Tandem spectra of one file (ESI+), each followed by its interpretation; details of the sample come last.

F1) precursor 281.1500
147.091:8[C9H11N2+] 163.086:2[C9H11N2O+] 165.102:5[C9H13N2O+] 193.133:1[C11H17N2O+ loss of C3H4O3] 195.112:2[C10H15N2O2+ loss of C4H6O2] 207.112:1[C11H15N2O2+ loss of C3H6O2] 217.134:2[C13H17N2O+ loss of CH2O2 + H2O] 219.114:1 219.149:2[C13H19N2O+ loss of CH2O3] 227.119:1 235.143:1[C13H19N2O2+ loss of CH2O2] 237.123:1[C12H17N2O3+ loss of C2H4O] 245.128:19[C14H17N2O2+ loss of 2 H2O] 249.123:2[C13H17N2O3+ loss of CH4O] 263.104:3 263.138:22[C14H19N2O3+ loss of H2O] 263.176:1 281.150:100[precursor]
-> Composition C14H21N2O4+; not identified further. Confidence 0.99. RT 40 s.

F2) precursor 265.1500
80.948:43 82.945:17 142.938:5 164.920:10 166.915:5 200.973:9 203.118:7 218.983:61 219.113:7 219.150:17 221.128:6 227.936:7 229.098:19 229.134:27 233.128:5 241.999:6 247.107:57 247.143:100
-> No annotation. RT 42 s.

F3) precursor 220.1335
82.945:1 132.080:1[C9H10N+ loss of C4H8O2] 146.096:1[C10H12N+ loss of C3H6O2] 174.091:1[C11H12NO+ loss of C2H6O] 174.127:5[C12H16N+ loss of CH2O2] 175.086:1 176.107:1[C11H14NO+ loss of C2H4O] 178.086:1[C10H12NO2+ loss of C3H6] 202.084:1 202.122:7[C13H16NO+ loss of H2O] 202.159:1 220.133:100[precursor]
-> Composition C13H18NO2+; not identified further. Confidence 1.00. RT 43 s.

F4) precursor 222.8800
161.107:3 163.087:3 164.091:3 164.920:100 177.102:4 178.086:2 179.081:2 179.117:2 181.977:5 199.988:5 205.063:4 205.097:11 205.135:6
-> No confident match or formula. RT 45 s.

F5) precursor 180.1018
84.960:1 97.991:1 106.065:1[C7H8N+ loss of C3H6O2] 116.001:1 120.080:2[C8H10N+ loss of C2H4O2] 121.064:1[C8H9O+ loss of C2H5NO] 121.088:5 134.060:2[C8H8NO+ loss of C2H6O] 134.096:4[C9H12N+ loss of CH2O2] 152.070:6[C8H10NO2+ loss of C2H4] 152.107:1[C9H14NO+ loss of CO] 162.055:3 162.091:14[C10H12NO+ loss of H2O] 162.128:1 163.061:1 180.101:100[precursor]
-> Composition C10H14NO2+; not identified further. Confidence 1.00. RT 55 s.

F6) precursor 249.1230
121.064:2[C8H9O+] 158.095:3[C11H12N+ loss of C2H5NO3] 172.099:2 178.086:4[C10H12NO2+ loss of C3H5NO] 187.123:8[C12H15N2+ loss of CH2O3] 202.086:2[C12H12NO2+ loss of CH5NO] 203.119:4 203.154:2 204.101:2[C12H14NO2+ loss of CH3NO] 204.123:2 205.097:2[C11H13N2O2+ loss of C2H4O] 205.133:3[C12H17N2O+ loss of CO2] 231.078:4 231.113:21[C13H15N2O2+ loss of H2O] 231.150:3 232.096:4[C13H14NO3+ loss of NH3] 232.132:2 249.124:100[precursor]
-> Composition C13H17N2O3+; not identified further. Confidence 0.99. RT 62 s.

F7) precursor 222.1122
158.082:2 158.095:2 160.112:2[C11H14N+ loss of CH2O3] 162.076:1 162.091:2[C10H12NO+ loss of C2H4O2] 163.086:10 176.070:2[C10H10NO2+ loss of C2H6O] 176.106:6[C11H14NO+ loss of CH2O2] 178.085:2[C10H12NO2+ loss of C2H4O] 178.121:2 186.091:1[C12H12NO+ loss of 2 H2O] 194.080:1[C10H12NO3+ loss of C2H4] 194.117:1[C11H16NO2+ loss of CO] 204.065:9 204.101:16[C12H14NO2+ loss of H2O] 204.136:2 205.097:1 222.112:100[precursor]
-> Composition C12H16NO3+; not identified further. Confidence 0.98. RT 63 s.

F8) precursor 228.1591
96.080:2[C6H10N+] 98.096:2[C6H12N+] 100.076:1[C5H10NO+] 102.055:2[C4H8NO2+] 122.096:1[C8H12N+] 137.096:2[C9H13O+ loss of C3H9NO2] 164.106:2[C10H14NO+ loss of C2H8O2] 165.091:2[C10H13O2+ loss of C2H9NO] 168.101:3[C9H14NO2+ loss of C3H8O] 168.138:2[C10H18NO+ loss of C2H4O2] 182.080:3 182.116:3[C10H16NO2+ loss of C2H6O] 192.138:2[C12H18NO+ loss of 2 H2O] 210.039:1 210.075:4 210.110:4 210.148:17[C12H20NO2+ loss of H2O] 228.159:100[precursor]
-> Composition C12H22NO3+; not identified further. Confidence 0.98. RT 64 s.
